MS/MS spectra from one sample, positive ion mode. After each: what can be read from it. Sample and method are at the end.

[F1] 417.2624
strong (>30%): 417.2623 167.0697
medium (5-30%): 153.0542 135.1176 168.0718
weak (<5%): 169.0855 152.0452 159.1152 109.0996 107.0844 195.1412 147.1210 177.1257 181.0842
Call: Composition C25H37O5+; not identified further. It comes off at 351 s.
Peaks: 107.0844: C8H11+; 109.0996: C8H13+; 153.0542: C8H9O3+; 159.1152: C12H15+; 167.0697: C9H11O3+; 169.0855: C9H13O3+; 417.2623: C25H37O5+ (precursor)
Chance of each structure for C25H36O5 [M+H]+: C=C1CCC2C3(C)CCC(O)OC3CCC2(C)C1Cc1c(OC)oc(C)c(C)c1=O, p=0.21; other, p=0.79

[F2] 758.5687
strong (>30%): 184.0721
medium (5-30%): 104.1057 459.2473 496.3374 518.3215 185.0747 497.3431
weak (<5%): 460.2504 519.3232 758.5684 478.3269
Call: PC 34:2, C42H80NO8P, [M+H]+; phosphatidylcholine by its class-specific fragments. Sum composition; the individual chains are not resolved. It comes off at 393 s.
Peaks: 104.1057: C5H14NO+; 184.0721: C5H15NO4P+; 459.2473: C23H40O7P+; 496.3374: C24H51NO7P+; 518.3215: C26H49NO7P+; 758.5684: C42H81NO8P+ (precursor)

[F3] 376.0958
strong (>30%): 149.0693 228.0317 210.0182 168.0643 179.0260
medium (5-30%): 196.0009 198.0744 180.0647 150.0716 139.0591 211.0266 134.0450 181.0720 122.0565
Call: Level 3: C17H17N3O5S | [M+H]+ | COc1ccc2[nH]c(S(=O)Cc3ncc(C(=O)O)c(OC)c3C)nc2c1 or isomer. It comes off at 187 s.
Peaks: 134.0450: C4H8NO4+; 149.0693: C8H9N2O+; 168.0643: C8H10NO3+; 179.0260: C8H7N2OS+; 180.0647: C9H10NO3+; 198.0744: C9H12NO4+; 228.0317: C9H10NO4S+

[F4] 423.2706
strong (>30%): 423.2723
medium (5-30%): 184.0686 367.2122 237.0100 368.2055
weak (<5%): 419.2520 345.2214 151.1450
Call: Composition C22H40NaO6+; not identified further. Another ion of the same compound would help confirm this. It comes off at 481 s.
Peaks: 345.2214: C16H34NaO6+ (loss of C6H6); 423.2723: C22H40NaO6+ (precursor)

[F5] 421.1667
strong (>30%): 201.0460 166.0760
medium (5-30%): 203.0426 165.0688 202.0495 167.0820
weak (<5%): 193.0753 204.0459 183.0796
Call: Likely formula C25H25ClN2O2 ([M+H]+, ion C25H26ClN2O2+). It comes off at 299 s.
Peaks: 165.0688: C13H9+; 201.0460: C13H10Cl+
Chance of each structure for C25H25ClN2O2 [M+H]+: O=C(O)c1ccc(CN2CCN(C(c3ccccc3)c3ccc(Cl)cc3)CC2)cc1, p=0.13; Clc1ccc(C(c2ccccc2)N2CCN(Cc3ccc4c(c3)OCO4)CC2)cc1 (in silico), p=0.05; other, p=0.82

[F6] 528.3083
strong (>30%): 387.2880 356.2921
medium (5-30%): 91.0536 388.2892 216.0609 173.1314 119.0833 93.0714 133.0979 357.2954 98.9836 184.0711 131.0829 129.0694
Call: Composition C27H47NO7P+; not identified further. Class: Glycerophospholipids. It comes off at 383 s.
Peaks: 91.0536: C7H7+; 98.9836: H4O4P+; 129.0694: C10H9+; 173.1314: C13H17+; 184.0711: C5H15NO4P+; 216.0609: C5H15NO6P+; 356.2921: C24H38NO+; 387.2880: C25H39O3+

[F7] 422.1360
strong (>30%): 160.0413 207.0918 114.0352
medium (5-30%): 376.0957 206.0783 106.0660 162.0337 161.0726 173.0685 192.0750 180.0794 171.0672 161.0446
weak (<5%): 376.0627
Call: Likely formula C19H23N3O6S ([M+H]+, ion C19H24N3O6S+). Class: Peptidomimetics. It comes off at 282 s.
Peaks: 114.0352: C5H8NS+; 160.0413: C6H10NO2S+; 161.0726: C6H13N2OS+; 173.0685: C10H9N2O+; 192.0750: C9H10N3O2+; 206.0783: C11H12NO3+; 207.0918: C14H11N2+; 376.0957: C17H18N3O5S+ (loss of C2H6O)
Chance of each structure for C19H23N3O6S [M+H]+: CCOC(=O)NC(C(=O)NC1C(=O)N2C1SC(C)(C)C2C(=O)O)c1ccccc1 (in silico), p=0.14; CC(=O)OCOC(=O)C1N2C(=O)C(NC(=O)C(N)c3ccccc3)C2SC1(C)C, p=0.10; CCOC(=O)C(NC(=O)C(N=C=O)c1ccccc1)C1NC(C(=O)O)C(C)(C)S1 (in silico), p=0.05; other, p=0.71

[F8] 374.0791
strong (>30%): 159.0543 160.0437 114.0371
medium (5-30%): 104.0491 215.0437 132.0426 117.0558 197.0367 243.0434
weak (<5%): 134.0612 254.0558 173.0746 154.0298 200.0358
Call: Level 4: C15H15F3N3O3S+. It comes off at 268 s.
Peaks: 114.0371: C5H8NS+; 132.0426: C8H6NO+

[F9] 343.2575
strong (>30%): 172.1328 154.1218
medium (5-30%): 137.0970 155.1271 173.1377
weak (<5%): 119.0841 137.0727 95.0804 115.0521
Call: Composition C18H35N2O4+; not identified further. Class: Carboxylic acids and derivatives. It comes off at 62 s.
Peaks: 119.0841: C9H11+; 154.1218: C9H16NO+; 172.1328: C9H18NO2+

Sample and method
Source: Homo sapiens
Instrument: maXis
Study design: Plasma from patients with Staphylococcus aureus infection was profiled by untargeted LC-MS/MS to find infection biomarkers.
Material: plasma
Title: S aureus infection biomarkers
Accession: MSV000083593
